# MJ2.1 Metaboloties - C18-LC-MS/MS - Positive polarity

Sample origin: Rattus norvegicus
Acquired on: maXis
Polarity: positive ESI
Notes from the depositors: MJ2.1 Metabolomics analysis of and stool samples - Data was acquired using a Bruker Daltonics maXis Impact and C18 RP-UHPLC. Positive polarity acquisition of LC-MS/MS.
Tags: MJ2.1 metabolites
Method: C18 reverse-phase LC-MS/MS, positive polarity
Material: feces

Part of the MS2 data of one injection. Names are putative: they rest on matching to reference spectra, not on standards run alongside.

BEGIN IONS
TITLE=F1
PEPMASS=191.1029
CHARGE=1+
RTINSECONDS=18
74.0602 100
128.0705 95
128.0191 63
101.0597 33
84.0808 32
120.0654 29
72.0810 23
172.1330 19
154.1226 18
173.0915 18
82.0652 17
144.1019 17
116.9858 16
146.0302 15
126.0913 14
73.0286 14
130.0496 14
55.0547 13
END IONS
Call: Ion C7H15N2O4+, likely [M+H]+ of C7H14N2O4; structure open.
Possible structures for C7H14N2O4 [M+H]+ (probability): 2,6-diaminopimelic acid, NC(CCCC(N)C(=O)O)C(=O)O, p=0.08; alanyl-threonine, CC(N)C(=O)NC(C(=O)O)C(C)O, p=0.05; other, p=0.87

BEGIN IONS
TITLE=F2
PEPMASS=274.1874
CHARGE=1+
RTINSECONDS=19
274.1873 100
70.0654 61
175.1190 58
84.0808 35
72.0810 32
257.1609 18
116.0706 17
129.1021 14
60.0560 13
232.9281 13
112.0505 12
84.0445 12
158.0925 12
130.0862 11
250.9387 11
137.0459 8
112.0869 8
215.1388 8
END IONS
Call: Ion C11H24N5O3+, likely [M+H]+ of C11H23N5O3; structure open.
Possible structures for C11H23N5O3 [M+H]+ (probability): Arg-Val, CC(C)C(NC(=O)C(N)CCCNC(=N)N)C(=O)O, p=0.06; Valylarginine, CC(C)C(N)C(=O)NC(CCCNC(=N)N)C(=O)O, p=0.04; other, p=0.90

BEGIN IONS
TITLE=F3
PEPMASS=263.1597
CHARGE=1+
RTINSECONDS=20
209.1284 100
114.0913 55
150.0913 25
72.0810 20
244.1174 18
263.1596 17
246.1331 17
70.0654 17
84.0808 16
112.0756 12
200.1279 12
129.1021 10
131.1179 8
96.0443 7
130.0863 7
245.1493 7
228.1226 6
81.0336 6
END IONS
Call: Ion C11H23N2O5+, likely [M+H]+ of C11H22N2O5; structure open.
Possible structures for C11H22N2O5 [M+H]+ (probability): CC(=O)NCCCCNCC(=O)C(O)C(O)CO (in silico), p=0.10; other, p=0.90

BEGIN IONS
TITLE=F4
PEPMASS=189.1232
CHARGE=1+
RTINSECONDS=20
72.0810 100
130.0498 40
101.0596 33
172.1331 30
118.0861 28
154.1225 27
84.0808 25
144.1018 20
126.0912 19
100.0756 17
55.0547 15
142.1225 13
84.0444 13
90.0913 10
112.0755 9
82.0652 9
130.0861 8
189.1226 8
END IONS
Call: Ion formula C8H17N2O3+; adduct and structure open. Possibly formed in the source.

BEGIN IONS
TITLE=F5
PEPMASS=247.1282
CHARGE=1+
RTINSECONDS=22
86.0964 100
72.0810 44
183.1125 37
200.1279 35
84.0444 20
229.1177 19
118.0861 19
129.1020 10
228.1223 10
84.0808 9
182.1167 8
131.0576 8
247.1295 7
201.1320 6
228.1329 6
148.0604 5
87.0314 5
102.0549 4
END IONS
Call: Ion C10H19N2O5+, likely [M+H]+ of C10H18N2O5; structure open. Likely class: Carboxylic acids and derivatives.
Possible structures for C10H18N2O5 [M+H]+ (probability): H-glu-val-oh, CC(C)C(NC(=O)C(N)CCC(=O)O)C(=O)O, p=0.49; gamma-glutamylvaline, CC(C)C(NC(=O)CCC(N)C(=O)O)C(=O)O, p=0.09; other, p=0.42

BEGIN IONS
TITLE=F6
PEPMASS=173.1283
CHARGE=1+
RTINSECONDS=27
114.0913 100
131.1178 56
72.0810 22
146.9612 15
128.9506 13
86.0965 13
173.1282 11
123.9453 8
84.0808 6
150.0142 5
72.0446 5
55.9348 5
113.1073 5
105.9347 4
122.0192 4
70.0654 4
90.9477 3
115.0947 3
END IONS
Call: Ion formula C8H17N2O2+; adduct and structure open. Likely class: Carboxylic acids and derivatives. Possibly formed in the source.

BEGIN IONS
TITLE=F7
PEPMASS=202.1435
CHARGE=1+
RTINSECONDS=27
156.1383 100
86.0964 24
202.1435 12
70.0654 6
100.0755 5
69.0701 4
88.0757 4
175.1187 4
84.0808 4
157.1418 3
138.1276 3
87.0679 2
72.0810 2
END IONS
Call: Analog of 2-methyl-2-(piperidin-1-yl)propanoic acid (CC(C)(C(=O)O)N1CCCCC1); mass difference +30.0106, +CH2O. (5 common, 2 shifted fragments) Formula C10H19NO3, [M+H]+. The scaffold is a hypothesis.

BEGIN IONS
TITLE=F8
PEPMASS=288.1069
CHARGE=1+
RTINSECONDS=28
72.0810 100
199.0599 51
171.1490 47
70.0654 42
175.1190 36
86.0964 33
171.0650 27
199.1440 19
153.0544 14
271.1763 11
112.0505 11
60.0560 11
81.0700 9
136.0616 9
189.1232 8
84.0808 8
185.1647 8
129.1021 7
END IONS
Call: Ion C12H18NO7+, likely [M+H]+ of C12H17NO7; structure open. Likely class: Carboxylic acids and derivatives.

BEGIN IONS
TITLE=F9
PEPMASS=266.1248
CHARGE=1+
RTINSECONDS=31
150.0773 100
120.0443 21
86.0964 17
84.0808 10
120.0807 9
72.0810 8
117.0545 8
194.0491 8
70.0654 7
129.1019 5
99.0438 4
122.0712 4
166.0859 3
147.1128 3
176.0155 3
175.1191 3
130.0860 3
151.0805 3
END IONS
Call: Ion C11H16N5O3+, likely [M+H]+ of C11H15N5O3; structure open. Likely class: Purine nucleosides.

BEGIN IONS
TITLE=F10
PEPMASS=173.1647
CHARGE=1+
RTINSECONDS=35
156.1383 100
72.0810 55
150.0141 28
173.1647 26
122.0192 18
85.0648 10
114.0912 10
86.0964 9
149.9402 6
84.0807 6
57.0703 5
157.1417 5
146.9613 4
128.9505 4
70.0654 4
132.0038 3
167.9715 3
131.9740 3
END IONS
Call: Ion C9H21N2O+, likely [M+H]+ of C9H20N2O; structure open. Likely class: Carboximidic acids and derivatives.

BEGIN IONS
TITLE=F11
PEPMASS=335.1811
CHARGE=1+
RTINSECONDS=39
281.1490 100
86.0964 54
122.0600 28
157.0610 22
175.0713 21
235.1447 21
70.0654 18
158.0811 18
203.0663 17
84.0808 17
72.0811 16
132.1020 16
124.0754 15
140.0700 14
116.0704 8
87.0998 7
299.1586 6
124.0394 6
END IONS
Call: Best ion formula, uncertain: C14H27N2O7+.

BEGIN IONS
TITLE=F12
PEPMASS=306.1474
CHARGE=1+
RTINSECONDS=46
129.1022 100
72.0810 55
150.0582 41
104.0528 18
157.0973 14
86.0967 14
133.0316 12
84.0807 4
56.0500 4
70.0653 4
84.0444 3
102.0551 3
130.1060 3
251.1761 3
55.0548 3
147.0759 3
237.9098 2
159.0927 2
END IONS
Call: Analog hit: a known compound | CSCCC(NC(=O)C(N)C(C)C)C(=O)O | [M+H]+ | delta +57.0215 | +C2H3NO. 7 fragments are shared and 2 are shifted. That gives C12H23N3O4S ([M+H]+). The formula is firmer than the structure.

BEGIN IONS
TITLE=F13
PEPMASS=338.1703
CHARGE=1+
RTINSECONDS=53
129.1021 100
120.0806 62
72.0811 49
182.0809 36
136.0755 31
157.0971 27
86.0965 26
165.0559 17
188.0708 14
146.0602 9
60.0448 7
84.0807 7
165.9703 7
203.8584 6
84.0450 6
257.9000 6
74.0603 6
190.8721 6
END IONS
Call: Ion C16H24N3O5+, likely [M+H]+ of C16H23N3O5; structure open.
Possible structures for C16H23N3O5 [M+H]+ (probability): Gly-Val-Tyr, CC(C)C(NC(=O)CN)C(=O)NC(Cc1ccc(O)cc1)C(=O)O, p=0.19; Val-Gly-Tyr, CC(C)C(N)C(=O)NCC(=O)NC(Cc1ccc(O)cc1)C(=O)O, p=0.04; other, p=0.77

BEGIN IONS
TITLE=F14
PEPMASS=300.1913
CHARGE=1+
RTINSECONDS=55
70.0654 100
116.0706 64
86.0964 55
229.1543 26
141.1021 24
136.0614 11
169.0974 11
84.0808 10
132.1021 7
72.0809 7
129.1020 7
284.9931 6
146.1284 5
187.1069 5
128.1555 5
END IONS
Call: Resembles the [M+H]+ spectrum of diprotin A (CCC(C)C(N)C(=O)N1CCCC1C(=O)NC(C(=O)O)C(C)CC, m/z 342.2387); the precursor differs by -C3H6. (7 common, 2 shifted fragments) Likely C14H25N3O4, observed as [M+H]+. The link is tentative.

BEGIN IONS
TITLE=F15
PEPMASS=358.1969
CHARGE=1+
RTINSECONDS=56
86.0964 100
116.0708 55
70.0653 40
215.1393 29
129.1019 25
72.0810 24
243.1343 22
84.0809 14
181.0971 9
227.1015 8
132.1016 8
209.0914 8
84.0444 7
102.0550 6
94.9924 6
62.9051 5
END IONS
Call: Ion C16H28N3O6+, likely [M+H]+ of C16H27N3O6; structure open. Likely class: Carboxylic acids and derivatives.
Possible structures for C16H27N3O6 [M+H]+ (probability): Pro-Glu-Ile, CCC(C)C(NC(=O)C(CCC(=O)O)NC(=O)C1CCCN1)C(=O)O, p=0.12; Glu-Ile-Pro, CCC(C)C(NC(=O)C(N)CCC(=O)O)C(=O)N1CCCC1C(=O)O, p=0.03; other, p=0.85

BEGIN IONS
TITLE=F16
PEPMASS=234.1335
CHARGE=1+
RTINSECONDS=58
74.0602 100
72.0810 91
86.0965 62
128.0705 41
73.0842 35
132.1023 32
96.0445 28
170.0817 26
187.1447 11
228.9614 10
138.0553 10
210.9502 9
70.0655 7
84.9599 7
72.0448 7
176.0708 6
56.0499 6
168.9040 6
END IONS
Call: Ion C10H20NO5+, likely [M+H]+ of C10H19NO5; structure open. Likely class: Carboxylic acids and derivatives.

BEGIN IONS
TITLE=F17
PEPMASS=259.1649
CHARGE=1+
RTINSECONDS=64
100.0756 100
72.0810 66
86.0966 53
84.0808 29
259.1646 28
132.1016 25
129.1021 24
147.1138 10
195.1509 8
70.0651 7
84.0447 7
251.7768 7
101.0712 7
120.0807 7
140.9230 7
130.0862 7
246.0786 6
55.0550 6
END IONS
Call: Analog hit: Thr-Ile | CCC(C)C(NC(=O)C(N)C(C)O)C(=O)O | [M+H]+ | delta +26.0157 | +C2H2. 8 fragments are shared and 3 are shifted. So [M+H]+ of C12H22N2O4. The formula is firmer than the structure.

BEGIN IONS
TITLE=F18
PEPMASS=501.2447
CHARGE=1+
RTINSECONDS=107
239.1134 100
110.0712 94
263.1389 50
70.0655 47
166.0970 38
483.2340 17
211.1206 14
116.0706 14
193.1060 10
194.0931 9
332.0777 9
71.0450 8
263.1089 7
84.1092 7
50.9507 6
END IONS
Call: Ion C24H33N6O6+, likely [M+H]+ of C24H32N6O6; structure open.
Possible structures for C24H32N6O6 [M+H]+ (probability): CC(O)C(N)C(=O)NC(Cc1cnc[nH]1)C(=O)N1CCCC1C(=O)NC(Cc1ccccc1)C(=O)O (in silico), p=0.11; CC(O)C(NC(=O)C(N)Cc1cnc[nH]1)C(=O)N1CCCC1C(=O)NC(Cc1ccccc1)C(=O)O (in silico), p=0.08; other, p=0.81

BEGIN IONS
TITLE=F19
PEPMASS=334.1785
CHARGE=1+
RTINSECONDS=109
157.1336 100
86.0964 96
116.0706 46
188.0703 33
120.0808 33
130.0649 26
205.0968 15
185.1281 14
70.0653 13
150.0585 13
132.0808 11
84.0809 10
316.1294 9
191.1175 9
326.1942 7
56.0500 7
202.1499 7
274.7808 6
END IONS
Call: Ion C14H28N3O4S+, likely [M+H]+ of C14H27N3O4S; structure open.
Possible structures for C14H27N3O4S [M+H]+ (probability): Ala-Ile-Met, CCC(C)C(NC(=O)C(C)N)C(=O)NC(CCSC)C(=O)O, p=0.30; Ala-Leu-Met, CSCCC(NC(=O)C(CC(C)C)NC(=O)C(C)N)C(=O)O, p=0.08; other, p=0.62

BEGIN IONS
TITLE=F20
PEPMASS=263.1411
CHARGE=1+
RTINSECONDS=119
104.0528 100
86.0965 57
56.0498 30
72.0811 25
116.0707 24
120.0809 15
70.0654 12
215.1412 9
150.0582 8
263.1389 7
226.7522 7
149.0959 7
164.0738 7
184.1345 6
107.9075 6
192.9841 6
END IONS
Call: Level 3: C11H22N2O3S | [M+H]+ | Met-Leu or isomer | CSCCC(N)C(=O)NC(CC(C)C)C(=O)O. Belongs to Organic acids and derivatives > Carboxylic acids and derivatives.

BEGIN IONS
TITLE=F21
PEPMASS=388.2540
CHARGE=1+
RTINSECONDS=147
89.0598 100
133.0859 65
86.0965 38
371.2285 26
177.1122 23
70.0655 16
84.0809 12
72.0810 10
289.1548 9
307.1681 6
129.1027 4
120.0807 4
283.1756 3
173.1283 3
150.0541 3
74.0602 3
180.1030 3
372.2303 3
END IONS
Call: Ion formula C16H38NO9+; adduct and structure open. Likely class: Organooxygen compounds.

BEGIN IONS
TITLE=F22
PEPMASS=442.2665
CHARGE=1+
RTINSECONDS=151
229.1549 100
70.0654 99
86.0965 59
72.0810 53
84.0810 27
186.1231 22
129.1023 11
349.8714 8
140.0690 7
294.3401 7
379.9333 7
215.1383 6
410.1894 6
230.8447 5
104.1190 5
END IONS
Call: Ion C20H36N5O6+, likely [M+H]+ of C20H35N5O6; structure open.
Possible structures for C20H35N5O6 [M+H]+ (probability): CCC(C)C(NC(=O)C1CCCN1C(=O)C(NC(=O)C(N)CC(N)=O)C(C)C)C(=O)O (in silico), p=0.10; CC(C)CC(NC(=O)C1CCCN1C(=O)C(NC(=O)C(N)CC(N)=O)C(C)C)C(=O)O (in silico), p=0.05; other, p=0.85

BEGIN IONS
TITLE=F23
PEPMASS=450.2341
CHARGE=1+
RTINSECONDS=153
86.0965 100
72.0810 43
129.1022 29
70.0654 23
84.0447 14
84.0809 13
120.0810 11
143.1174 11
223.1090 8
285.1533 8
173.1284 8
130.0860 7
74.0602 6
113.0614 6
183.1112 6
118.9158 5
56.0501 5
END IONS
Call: Ion C21H32N5O6+, likely [M+H]+ of C21H31N5O6; structure open.

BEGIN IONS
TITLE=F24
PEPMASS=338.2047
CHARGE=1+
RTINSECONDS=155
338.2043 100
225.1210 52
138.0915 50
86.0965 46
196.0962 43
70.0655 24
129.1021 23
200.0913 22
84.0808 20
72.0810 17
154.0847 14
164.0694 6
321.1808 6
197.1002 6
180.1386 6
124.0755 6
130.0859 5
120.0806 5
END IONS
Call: Ion C15H29N3NaO4+, likely [M+Na]+ of C15H29N3O4; structure open. Another ion of the same compound would help confirm this.

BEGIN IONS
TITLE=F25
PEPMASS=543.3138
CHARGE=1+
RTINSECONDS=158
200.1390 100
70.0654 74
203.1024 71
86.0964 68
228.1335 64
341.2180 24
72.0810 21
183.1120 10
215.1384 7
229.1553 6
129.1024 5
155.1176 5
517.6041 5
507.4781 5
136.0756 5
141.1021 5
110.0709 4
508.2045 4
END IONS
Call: Ion C24H43N6O8+, likely [M+H]+ of C24H42N6O8; structure open. Likely class: Polypeptides.

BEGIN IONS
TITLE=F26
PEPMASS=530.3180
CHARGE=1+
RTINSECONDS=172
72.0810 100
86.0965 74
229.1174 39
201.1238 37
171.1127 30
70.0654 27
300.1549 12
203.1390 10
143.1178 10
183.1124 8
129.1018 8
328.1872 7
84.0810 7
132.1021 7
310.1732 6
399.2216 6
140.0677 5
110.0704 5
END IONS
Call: Ion C24H44N5O8+, likely [M+H]+ of C24H43N5O8; structure open. Likely class: Carboxylic acids and derivatives.

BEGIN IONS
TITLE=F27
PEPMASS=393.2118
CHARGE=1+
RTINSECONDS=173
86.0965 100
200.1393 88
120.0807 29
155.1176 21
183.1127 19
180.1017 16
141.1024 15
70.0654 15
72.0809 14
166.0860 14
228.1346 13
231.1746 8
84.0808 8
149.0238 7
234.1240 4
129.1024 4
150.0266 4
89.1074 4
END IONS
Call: Ion C19H29N4O5+, likely [M+H]+ of C19H28N4O5; structure open. Likely class: Polypeptides.

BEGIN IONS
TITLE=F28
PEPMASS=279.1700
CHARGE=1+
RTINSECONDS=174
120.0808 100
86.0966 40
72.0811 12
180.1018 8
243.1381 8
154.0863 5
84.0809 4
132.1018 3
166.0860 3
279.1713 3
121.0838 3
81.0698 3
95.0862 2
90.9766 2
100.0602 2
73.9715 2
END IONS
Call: [M+H]+ of C15H22N2O3. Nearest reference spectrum H-Phe-Leu-OH, CC(C)CC(NC(=O)C(N)Cc1ccccc1)C(=O)O; the fit is partial, so an isomer is as likely. The isomer Phenylalanylisoleucine (CCC(C)C(NC(=O)C(N)Cc1ccccc1)C(=O)O) fits about as well. Belongs to Organic acids and derivatives > Carboxylic acids and derivatives.

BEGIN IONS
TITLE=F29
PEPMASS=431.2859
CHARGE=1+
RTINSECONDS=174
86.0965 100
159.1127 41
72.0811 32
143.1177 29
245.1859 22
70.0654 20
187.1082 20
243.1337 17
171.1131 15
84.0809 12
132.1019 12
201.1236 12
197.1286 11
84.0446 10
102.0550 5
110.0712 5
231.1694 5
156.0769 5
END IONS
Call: Ion C20H39N4O6+, likely [M+H]+ of C20H38N4O6; structure open.
